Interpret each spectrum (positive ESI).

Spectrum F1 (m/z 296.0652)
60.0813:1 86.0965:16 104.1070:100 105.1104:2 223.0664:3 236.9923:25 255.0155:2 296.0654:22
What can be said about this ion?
Main product ions: 236.9923 C5H11KO6P+, 104.1070 C5H14NO+, 86.0965 C5H12N+. [M+K]+ of C8H20NO6P: Glycero-3-phosphocholine, C[N+](C)(C)CCOP(=O)([O-])OCC(O)CO. RT = 0.3 min.
Structure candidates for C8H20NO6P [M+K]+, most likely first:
Glycero-3-phosphocholine, C[N+](C)(C)CCOP(=O)([O-])OCC(O)CO (0.95)
something else (0.05)

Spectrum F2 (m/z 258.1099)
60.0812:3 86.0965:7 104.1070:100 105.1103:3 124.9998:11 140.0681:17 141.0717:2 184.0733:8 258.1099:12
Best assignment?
Assigned ions: 184.0733 C5H15NO4P+, 124.9998 C2H6O4P+, 104.1070 C5H14NO+, 86.0965 C5H12N+. [M]+ of Glycero-3-phosphocholine (C8H21NO6P); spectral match. C[N+](C)(C)CCOP(=O)(O)OCC(O)CO. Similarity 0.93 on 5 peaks. RT = 0.3 min

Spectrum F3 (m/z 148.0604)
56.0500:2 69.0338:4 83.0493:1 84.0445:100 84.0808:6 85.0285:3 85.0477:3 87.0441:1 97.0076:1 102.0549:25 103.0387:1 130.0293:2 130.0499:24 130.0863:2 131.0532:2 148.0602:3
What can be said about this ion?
Main product ions: 130.0499 C5H8NO3+, 102.0549 C4H8NO2+, 85.0285 C4H5O2+, 84.0445 C4H6NO+. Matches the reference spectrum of glutamic acid. Formula C5H9NO4, ion [M+H]+, structure NC(CCC(=O)O)C(=O)O. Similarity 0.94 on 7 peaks. RT = 0.3 min

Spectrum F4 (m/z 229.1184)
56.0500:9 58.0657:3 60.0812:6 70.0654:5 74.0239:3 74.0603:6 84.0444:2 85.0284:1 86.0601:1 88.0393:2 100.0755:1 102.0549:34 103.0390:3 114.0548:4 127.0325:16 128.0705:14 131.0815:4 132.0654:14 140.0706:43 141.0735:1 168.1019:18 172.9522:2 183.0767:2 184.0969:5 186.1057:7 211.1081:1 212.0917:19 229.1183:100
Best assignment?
Fragment formulas: 212.0917 C10H14NO4+, 168.1019 C9H14NO2+, 140.0706 C7H10NO2+, 102.0549 C4H8NO2+. C10H17N2O4+; most likely C10H16N2O4 as [M+H]+. No structure assigned. Likely class: Carboxylic acids and derivatives. RT = 0.3 min.
Structure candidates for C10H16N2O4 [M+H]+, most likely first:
NC(CCN1CCC=C(C(=O)O)C1)C(=O)O (in silico) (0.21)
something else (0.79)

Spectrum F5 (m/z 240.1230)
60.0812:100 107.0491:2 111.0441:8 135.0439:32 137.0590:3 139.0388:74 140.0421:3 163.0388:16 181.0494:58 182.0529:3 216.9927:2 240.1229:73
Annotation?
Assigned ions: 181.0494 C9H9O4+, 163.0388 C9H7O3+, 139.0388 C7H7O3+, 135.0439 C8H7O2+, 111.0441 C6H7O2+, 60.0812 C3H10N+. Composition C12H18NO4+; not identified further. Likely class: Carboxylic acids and derivatives. RT = 0.4 min

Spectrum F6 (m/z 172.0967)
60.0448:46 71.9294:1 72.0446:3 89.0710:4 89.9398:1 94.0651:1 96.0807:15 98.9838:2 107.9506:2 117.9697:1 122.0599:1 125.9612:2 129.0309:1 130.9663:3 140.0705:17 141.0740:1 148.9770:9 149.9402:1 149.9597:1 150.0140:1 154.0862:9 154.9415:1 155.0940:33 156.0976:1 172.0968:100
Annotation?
Assigned ions: 154.0862 C8H12NO2+, 140.0705 C7H10NO2+, 96.0807 C6H10N+, 72.0446 C3H6NO+, 60.0448 C2H6NO+. C8H14NO3+; most likely C8H13NO3 as [M+H]+. No structure assigned. RT = 0.4 min

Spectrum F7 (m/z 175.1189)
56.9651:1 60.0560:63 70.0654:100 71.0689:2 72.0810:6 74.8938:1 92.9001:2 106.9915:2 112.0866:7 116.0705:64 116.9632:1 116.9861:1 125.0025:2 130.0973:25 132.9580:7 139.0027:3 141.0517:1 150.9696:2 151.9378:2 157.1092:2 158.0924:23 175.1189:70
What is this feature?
Assigned ions: 158.0924 C6H12N3O2+, 130.0973 C5H12N3O+, 116.0705 C5H10NO2+, 112.0866 C5H10N3+, 72.0810 C4H10N+, 70.0654 C4H8N+. Neutral formula C6H14N4O2 ([M+H]+); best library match Arginine, SMILES OC(=O)C(N)CCCNC(=N)N. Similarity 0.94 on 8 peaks. RT = 0.4 min

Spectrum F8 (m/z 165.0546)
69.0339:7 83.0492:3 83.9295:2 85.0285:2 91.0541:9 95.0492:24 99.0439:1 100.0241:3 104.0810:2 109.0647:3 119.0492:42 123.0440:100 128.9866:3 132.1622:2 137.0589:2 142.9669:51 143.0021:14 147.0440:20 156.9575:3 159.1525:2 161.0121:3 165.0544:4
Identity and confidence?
Fragments: 123.0440 C7H7O2+, 119.0492 C8H7O+. Composition C9H9O3+; not identified further. Possibly formed in the source. RT = 0.4 min

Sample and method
Source given for the study: C57BL/6N
Instrument: Q Exactive
Study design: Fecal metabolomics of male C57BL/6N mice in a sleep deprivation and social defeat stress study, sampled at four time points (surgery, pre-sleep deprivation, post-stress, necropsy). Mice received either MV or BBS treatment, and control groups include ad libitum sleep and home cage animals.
Extract: methanol-water (1:1)
Material: drinking water
Method: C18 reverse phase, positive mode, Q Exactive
Time: necropsy
Latitude and longitude as deposited: 42.06 N, 87.67 W
Data set: ONR Primary - Stool
Tags: sleep, GNPS, ONR, Stool, Metabolomics
MassIVE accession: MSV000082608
